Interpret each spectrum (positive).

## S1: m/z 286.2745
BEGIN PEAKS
  {55.0547, 6} C4H7+
  {57.0704, 9} C4H9+
  {67.0547, 6} C5H7+
  {69.0703, 45} C5H9+
  {81.0701, 15} C6H9+
  {81.0724, 5}
  {82.9451, 11}
  {83.0858, 22} C6H11+
  {85.0650, 10} C5H9O+
  {91.8903, 5}
  {91.8927, 5}
  {93.0701, 6} C7H9+ (loss of C10H27NO2)
  {95.0857, 36} C7H11+ (loss of C10H25NO2)
  {97.1013, 11} C7H13+ (loss of C10H23NO2)
  {99.0806, 8} C6H11O+ (loss of C11H25NO)
  {107.0858, 12} C8H11+ (loss of C9H25NO2)
  {109.1013, 100} C8H13+ (loss of C9H23NO2)
  {110.1048, 11}
  {111.1170, 17} C8H15+ (loss of C9H21NO2)
  {121.1013, 16} C9H13+ (loss of C8H23NO2)
  {123.1170, 80} C9H15+ (loss of C8H21NO2)
  {125.8668, 5}
  {127.1119, 30} C8H15O+ (loss of C9H21NO)
  {135.1170, 15} C10H15+ (loss of C7H21NO2)
  {137.1327, 44} C10H17+ (loss of C7H19NO2)
  {149.1328, 25} C11H17+ (loss of C6H19NO2)
  {151.1485, 10} C11H19+ (loss of C6H17NO2)
  {163.1483, 18}
  {165.1637, 5}
  {177.1641, 14}
  {191.1798, 21} C14H23+ (loss of C3H13NO2)
  {233.2265, 26} C17H29+ (loss of 2 H2O + NH3)
  {234.2303, 5}
  {260.2119, 5}
  {269.2478, 67} C17H33O2+ (loss of NH3)
  {270.2512, 11}
END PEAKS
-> Ion C17H36NO2+, likely [M+NH4]+ of C17H32O2; structure open. Confidence 0.96. RT 332 s.

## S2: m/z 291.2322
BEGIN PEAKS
  {57.0705, 10} C4H9+
  {71.0859, 10} C5H11+
  {81.0701, 7} C6H9+
  {85.0650, 100} C5H9O+
  {89.0599, 8}
  {90.9768, 8}
  {93.0701, 15} C7H9+ (loss of C12H22O2)
  {95.0856, 12} C7H11+ (loss of C12H20O2)
  {107.0703, 5}
  {107.0857, 15} C8H11+ (loss of C11H20O2)
  {109.1014, 26} C8H13+ (loss of C11H18O2)
  {113.0598, 26} C6H9O2+ (loss of C13H22)
  {121.1014, 10} C9H13+ (loss of C10H18O2)
  {123.1171, 7} C9H15+ (loss of C10H16O2)
  {131.0859, 7} C10H11+ (loss of C9H20O2)
  {133.1013, 7} C10H13+ (loss of C9H18O2)
  {135.1169, 18} C10H15+ (loss of C9H16O2)
  {139.1120, 6} C9H15O+ (loss of C10H16O)
  {147.1172, 5} C11H15+ (loss of C8H16O2)
  {149.1327, 7} C11H17+ (loss of C8H14O2)
  {157.1015, 6} C12H13+ (loss of C7H18O2)
  {159.1171, 6} C12H15+ (loss of C7H16O2)
  {161.1328, 10} C12H17+ (loss of C7H14O2)
  {171.1171, 10}
  {173.1328, 8} C13H17+ (loss of C6H14O2)
  {199.1477, 21}
  {200.1519, 5}
  {215.1797, 10} C16H23+ (loss of C3H8O2)
  {229.1953, 10} C17H25+ (loss of C2H6O2)
  {231.2112, 13} C17H27+ (loss of C2H4O2)
  {245.2266, 29} C18H29+ (loss of CH2O2)
  {255.2110, 62} C19H27+ (loss of 2 H2O)
  {256.2148, 11}
  {273.2216, 46} C19H29O+ (loss of H2O)
  {274.2251, 12}
  {291.2314, 13} C19H31O2+ (precursor)
END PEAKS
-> Ion C19H31O2+, likely [M+H]+ of C19H30O2; structure open. Confidence 0.94. RT 342 s.

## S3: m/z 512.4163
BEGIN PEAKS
  {89.0599, 100} C4H9O2+
  {90.0632, 4}
  {133.0861, 66} C6H13O3+
  {134.0894, 3}
  {177.1124, 10} C8H17O4+
  {327.2019, 25} C14H31O8+ (loss of C12H27N)
  {328.2046, 4}
END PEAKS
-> Ion C26H58NO8+, likely [M+NH4]+ of C26H54O8; structure open. Likely class: Organooxygen compounds. Confidence 0.96. RT 344 s.
Candidates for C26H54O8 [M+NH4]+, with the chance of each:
Dodecylheptaglycol, CCCCCCCCCCCCOCCOCCOCCOCCOCCOCCOCCO 0.30
CCCCCCCCCCC(C)OCCOCCOCCOCCOCCOCCOCCO (in silico) 0.05
other 0.65

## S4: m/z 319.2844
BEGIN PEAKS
  {57.0704, 3} C4H9+
  {89.0599, 100}
  {90.0630, 5}
  {106.9505, 3}
  {107.0703, 7} C4H11O3+
  {123.0806, 3}
  {133.0863, 13}
  {151.0968, 56} C6H15O4+ (loss of C12H24)
  {184.8895, 4}
END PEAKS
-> C18H38O4, [M+H]+: Triethylene Glycol Monododecyl Ether or an isomer (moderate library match). CCCCCCCCCCCCOCCOCCOCCO Branching and double-bond position are not determined by this spectrum. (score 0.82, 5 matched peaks). RT 350 s.

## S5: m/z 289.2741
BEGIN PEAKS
  {57.0704, 100} C4H9+
  {69.0699, 3}
  {71.0859, 76} C5H11+
  {72.0892, 4}
  {80.9481, 4}
  {85.1013, 53} C6H13+
  {89.0598, 29}
  {90.9768, 42}
  {91.8920, 6}
  {95.0854, 5} C7H11+ (loss of C10H26O3)
  {97.0648, 5} C6H9O+ (loss of C11H28O2)
  {106.1305, 3}
  {107.0703, 19} C4H11O3+ (loss of C13H26)
  {109.1013, 5} C8H13+ (loss of C9H24O3)
  {137.9617, 3}
  {147.1167, 6}
  {171.1379, 5}
  {220.9348, 16}
  {255.2108, 6}
  {273.2213, 7}
END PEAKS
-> Ion C17H37O3+, likely [M+H]+ of C17H36O3; structure open. Likely class: Organooxygen compounds. Confidence 0.95. RT 357 s.
Candidates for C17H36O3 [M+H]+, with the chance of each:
2-(2-tridecoxyethoxy)ethanol, CCCCCCCCCCCCCOCCOCCO 0.27
other 0.73

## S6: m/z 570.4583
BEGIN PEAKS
  {87.0443, 5} C4H7O2+
  {89.0599, 100} C4H9O2+
  {90.0632, 5}
  {133.0861, 62} C6H13O3+
  {134.0893, 4}
  {177.1124, 14} C8H17O4+
  {371.2281, 11} C16H35O9+ (loss of C13H29N)
END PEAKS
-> Ion C29H64NO9+, likely [M+NH4]+ of C29H60O9; structure open. Confidence 0.96. RT 363 s.
Candidates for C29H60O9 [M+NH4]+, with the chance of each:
CCCCCCCCCCCC(C)OCCOCCOCCOCCOCCOCCOCCOCCO 0.26
CCCCCCCCCCCCCOCCOCCOCCOCCOCCOCCOCCOCCO 0.14
CCCCCCCCCCC(CC)OCCOCCOCCOCCOCCOCCOCCOCCO (in silico) 0.04
CCCCCCC(CCCCCC)OCCOCCOCCOCCOCCOCCOCCOCCO (in silico) 0.03
other 0.53

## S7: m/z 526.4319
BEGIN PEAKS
  {89.0599, 100}
  {90.0632, 3}
  {133.0861, 64}
  {134.0895, 4}
  {177.1124, 11}
  {327.2017, 22} C14H31O8+ (loss of C13H29N)
  {328.2050, 3}
END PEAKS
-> Ion C27H60NO8+, likely [M+NH4]+ of C27H56O8; structure open. Likely class: Organooxygen compounds. Confidence 0.98. RT 364 s.
Candidates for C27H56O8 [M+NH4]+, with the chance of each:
CCCCCCCCCCCCCOCCOCCOCCOCCOCCOCCOCCO 0.19
CCCCCCCCCCCC(C)OCCOCCOCCOCCOCCOCCOCCO (in silico) 0.10
other 0.71

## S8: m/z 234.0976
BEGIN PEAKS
  {54.0339, 3}
  {57.0704, 9} C4H9+ (loss of C5H7NO6)
  {73.0288, 100} C3H5O2+ (loss of C6H11NO4)
  {74.0321, 5}
  {77.8715, 3}
  {80.9482, 4}
  {90.9768, 3}
  {105.9998, 4}
  {106.9450, 3}
  {116.0704, 4} C5H10NO2+ (loss of C4H6O4)
  {123.0807, 7} C8H11O+ (loss of CH5NO5)
  {151.0326, 8}
  {173.0812, 4} C8H13O4+ (loss of CH3NO2)
  {181.8189, 4}
  {188.0919, 55} C8H14NO4+ (loss of CH2O2)
  {189.0952, 6}
  {194.2426, 4}
  {199.1934, 4}
  {217.1073, 7}
  {234.0980, 18} C9H16NO6+ (precursor)
END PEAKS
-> Composition C9H16NO6+; not identified further. Likely class: Carboxylic acids and derivatives. Confidence 0.99. RT 365 s.
Candidates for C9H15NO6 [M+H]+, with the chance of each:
2-[bis(2-formyloxyethyl)amino]ethyl formate, O=COCCN(CCOC=O)CCOC=O 0.42
3-[bis(2-formyloxyethyl)amino]propanoic acid, O=COCCN(CCOC=O)CCC(=O)O 0.05
3-[bis(2-carboxyethyl)amino]propanoic acid, O=C(O)CCN(CCC(=O)O)CCC(=O)O 0.04
other 0.49

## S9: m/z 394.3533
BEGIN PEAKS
  {57.0705, 6} C4H9+
  {71.0859, 4}
  {89.0599, 86}
  {90.0632, 5}
  {107.0705, 7} C4H11O3+
  {133.0862, 45}
  {151.0967, 8} C6H15O4+
  {177.1125, 8}
  {195.1229, 100} C8H19O5+ (loss of C13H29N)
  {196.1262, 9}
END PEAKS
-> Ion C21H48NO5+, likely [M+NH4]+ of C21H44O5; structure open. Confidence 0.98. RT 374 s.
Candidates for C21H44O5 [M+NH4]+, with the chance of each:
2-[2-[2-(2-tridecoxyethoxy)ethoxy]ethoxy]ethanol, CCCCCCCCCCCCCOCCOCCOCCOCCO 0.13
2-[2-[2-(2-tridecan-7-yloxyethoxy)ethoxy]ethoxy]ethanol, CCCCCCC(CCCCCC)OCCOCCOCCOCCO 0.06
CCCCCCCCCCCC(C)OCCOCCOCCOCCO (in silico) 0.04
other 0.77

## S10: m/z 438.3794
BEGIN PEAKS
  {57.0704, 5} C4H9+
  {71.0859, 4}
  {89.0599, 100}
  {90.0633, 5}
  {90.9767, 3}
  {133.0861, 62}
  {151.0967, 4} C6H15O4+
  {177.1124, 10}
  {195.1230, 3}
  {239.1493, 56} C10H23O6+ (loss of C13H29N)
  {240.1528, 6}
END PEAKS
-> Ion C23H52NO6+, likely [M+NH4]+ of C23H48O6; structure open. Likely class: Organooxygen compounds. Confidence 0.90. RT 375 s.
Candidates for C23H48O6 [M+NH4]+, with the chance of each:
2-[2-[2-[2-(2-tridecoxyethoxy)ethoxy]ethoxy]ethoxy]ethanol, CCCCCCCCCCCCCOCCOCCOCCOCCOCCO 0.13
CCCCCCCCCCCC(C)OCCOCCOCCOCCOCCO (in silico) 0.08
CCCCCCCC(CCCCC)OCCOCCOCCOCCOCCO 0.03
other 0.76

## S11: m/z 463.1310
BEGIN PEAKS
  {73.0472, 26}
  {91.0575, 24} C4H11S+
  {149.0452, 25}
  {167.0557, 23}
  {223.0640, 100}
  {224.0636, 13}
  {225.0433, 65}
  {226.0429, 8}
  {227.0225, 18}
  {268.9785, 3}
  {281.0515, 27}
  {282.0515, 5}
  {283.0310, 8}
  {285.0102, 15}
  {286.0099, 3}
  {297.0830, 9}
  {299.0621, 95} C16H9F2N2O2+ (loss of C7H13FOS)
  {300.0622, 22}
  {301.0587, 5}
  {355.0704, 15} C19H10F3N2O2+ (loss of C4H12OS)
  {356.0707, 5}
  {359.0287, 4}
END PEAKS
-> Level 2: C23H25F3N2O5S | [M+H-2H2O]+ | C1(C(=O)O)Cc2cccc(S(=O)(=O)N3C(C)CN(c4ccc(OC(F)(F)F)cc4)CC3C)c2C1 Stereochemistry is not determined. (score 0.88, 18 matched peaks). RT 377 s.

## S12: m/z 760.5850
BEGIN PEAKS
  {59.0497, 37} C3H7O+
  {73.0287, 9} C3H5O2+
  {86.0966, 10} C5H12N+
  {87.0442, 8} C4H7O2+
  {89.0598, 38}
  {101.0597, 5} C5H9O2+
  {103.0754, 10} C5H11O2+
  {125.0001, 4}
  {133.0860, 14}
  {147.1018, 4}
  {148.0042, 8}
  {177.1125, 3}
  {184.0735, 100} C5H15NO4P+
  {185.0769, 7}
  {191.1278, 3}
END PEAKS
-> [M+H]+ of PC 34:1, C42H82NO8P (rule-based lipid annotation). RT 383 s.

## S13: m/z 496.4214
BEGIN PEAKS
  {89.0599, 100}
  {90.0632, 4}
  {133.0861, 54}
  {134.0896, 3}
  {177.1123, 11}
  {283.1754, 34} C12H27O7+
  {284.1788, 5}
END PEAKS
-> Ion C26H58NO7+, likely [M+NH4]+ of C26H54O7; structure open. Likely class: Organooxygen compounds. Confidence 0.91. RT 384 s.
Candidates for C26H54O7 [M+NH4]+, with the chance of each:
3,6,9,12,15,18-Hexaoxadotriacontan-1-ol, CCCCCCCCCCCCCCOCCOCCOCCOCCOCCOCCO 0.30
CCCCCCCCCCCCC(C)OCCOCCOCCOCCOCCOCCO (in silico) 0.07
other 0.63

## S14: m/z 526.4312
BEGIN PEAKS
  {50.0685, 4}
  {56.0576, 3}
  {60.0362, 3}
  {83.8679, 4}
  {87.0442, 6} C4H7O2+
  {89.0598, 100}
  {90.0632, 6}
  {133.0861, 57}
  {134.0897, 4}
  {144.0569, 4}
  {172.9032, 4}
  {177.1124, 10}
  {187.1825, 5}
  {327.2023, 18} C14H31O8+ (loss of C13H29N)
END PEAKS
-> Ion C27H60NO8+, likely [M+NH4]+ of C27H56O8; structure open. Likely class: Organooxygen compounds. Confidence 0.96. RT 386 s.
Candidates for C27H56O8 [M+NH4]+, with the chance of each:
CCCCCCCCCCCCCOCCOCCOCCOCCOCCOCCOCCO 0.19
CCCCCCCCCCCC(C)OCCOCCOCCOCCOCCOCCOCCO (in silico) 0.10
other 0.71

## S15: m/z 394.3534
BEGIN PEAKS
  {68.9041, 3}
  {71.0859, 3}
  {85.1013, 3}
  {89.0598, 97}
  {90.9768, 15}
  {107.0704, 7} C4H11O3+
  {133.0862, 56}
  {151.0966, 9} C6H15O4+
  {152.8369, 3}
  {154.1720, 3}
  {158.9644, 4}
  {174.8312, 4}
  {177.1125, 7}
  {184.8895, 4}
  {195.1229, 100} C8H19O5+ (loss of C13H29N)
  {196.1261, 6}
  {206.0767, 3}
  {207.9373, 4}
  {281.1890, 3}
  {334.7916, 3}
  {343.2093, 3}
  {348.9746, 3}
  {392.7019, 3}
END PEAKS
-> Ion C21H48NO5+, likely [M+NH4]+ of C21H44O5; structure open. Likely class: Organooxygen compounds. Confidence 0.96. RT 401 s.
Candidates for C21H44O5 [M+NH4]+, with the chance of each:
2-[2-[2-(2-tridecoxyethoxy)ethoxy]ethoxy]ethanol, CCCCCCCCCCCCCOCCOCCOCCOCCO 0.13
2-[2-[2-(2-tridecan-7-yloxyethoxy)ethoxy]ethoxy]ethanol, CCCCCCC(CCCCCC)OCCOCCOCCOCCO 0.06
CCCCCCCCCCCC(C)OCCOCCOCCOCCO (in silico) 0.04
other 0.77

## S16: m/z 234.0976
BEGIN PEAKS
  {73.0288, 100} C3H5O2+ (loss of C6H11NO4)
  {116.0709, 3}
  {151.0325, 4}
  {188.0920, 46} C8H14NO4+ (loss of CH2O2)
  {189.0954, 6}
  {234.0973, 17} C9H16NO6+ (precursor)
END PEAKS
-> Composition C9H16NO6+; not identified further. Likely class: Carboxylic acids and derivatives. Confidence 0.99. RT 405 s.
Candidates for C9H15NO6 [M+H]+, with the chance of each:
2-[bis(2-formyloxyethyl)amino]ethyl formate, O=COCCN(CCOC=O)CCOC=O 0.42
3-[bis(2-formyloxyethyl)amino]propanoic acid, O=COCCN(CCOC=O)CCC(=O)O 0.05
3-[bis(2-carboxyethyl)amino]propanoic acid, O=C(O)CCN(CCC(=O)O)CCC(=O)O 0.04
other 0.49

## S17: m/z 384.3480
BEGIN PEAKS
  {55.0548, 15} C4H7+
  {57.0704, 21} C4H9+
  {60.0449, 16} C2H6NO+
  {67.0547, 9} C5H7+
  {69.0703, 28} C5H9+
  {71.0859, 13} C5H11+
  {80.9481, 5}
  {81.0701, 17} C6H9+
  {83.0858, 32} C6H11+
  {85.1014, 8} C6H13+
  {90.9767, 12}
  {93.0701, 6} C7H9+
  {95.0856, 22} C7H11+
  {97.0649, 6} C6H9O+
  {97.1014, 29} C7H13+
  {100.0757, 7} C5H10NO+
  {109.1014, 20} C8H13+
  {111.0805, 14} C7H11O+
  {111.1170, 11} C8H15+
  {114.0915, 9} C6H12NO+
  {121.1014, 19} C9H13+
  {123.1169, 11} C9H15+
  {125.1326, 10} C9H17+
  {128.1073, 9} C7H14NO+
  {135.1170, 19} C10H15+
  {139.1117, 7} C9H15O+
  {149.1327, 13} C11H17+
  {153.1279, 6} C10H17O+
  {163.1485, 10} C12H19+
  {207.2109, 5} C15H27+ (loss of C8H19NO3)
  {303.3053, 15} C22H39+ (loss of CH7NO3)
  {321.3157, 24} C22H41O+ (loss of CH5NO2)
  {322.3192, 8}
  {338.3420, 100} C22H44NO+ (loss of CH2O2)
  {339.3454, 26}
  {382.4629, 6}
END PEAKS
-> Ion C23H46NO3+, likely [M+H]+ of C23H45NO3; structure open. Confidence 0.97. RT 406 s.

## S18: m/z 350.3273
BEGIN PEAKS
  {57.0705, 16} C4H9+
  {67.0547, 5} C5H7+
  {71.0860, 8} C5H11+
  {89.0599, 89}
  {90.9767, 11}
  {91.8916, 15}
  {111.0809, 5} C7H11O+
  {133.0862, 16}
  {151.0968, 100} C6H15O4+ (loss of C13H29N)
  {173.9488, 5}
  {184.8894, 6}
  {192.0911, 5}
  {236.8760, 6}
  {258.2144, 5}
  {281.2379, 5}
  {304.2618, 6}
  {314.9265, 5}
END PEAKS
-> Ion C19H44NO4+, likely [M+NH4]+ of C19H40O4; structure open. Likely class: Organooxygen compounds. Confidence 0.92. RT 408 s.
Candidates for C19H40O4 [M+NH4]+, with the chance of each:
2-[2-(2-tridecoxyethoxy)ethoxy]ethanol, CCCCCCCCCCCCCOCCOCCOCCO 0.50
2-[2-(2-tridecan-2-yloxyethoxy)ethoxy]ethanol, CCCCCCCCCCCC(C)OCCOCCOCCO 0.09
other 0.41

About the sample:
Instrument: Q Exactive
Study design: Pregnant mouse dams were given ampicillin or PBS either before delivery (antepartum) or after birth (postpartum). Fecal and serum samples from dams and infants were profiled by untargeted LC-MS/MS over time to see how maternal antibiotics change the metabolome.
Method: C18 positive mode DDA Q Exactive
Run type: blank
Title: Maternal Infant Mouse Antibiotics
Tags: antibiotics, milk
Repository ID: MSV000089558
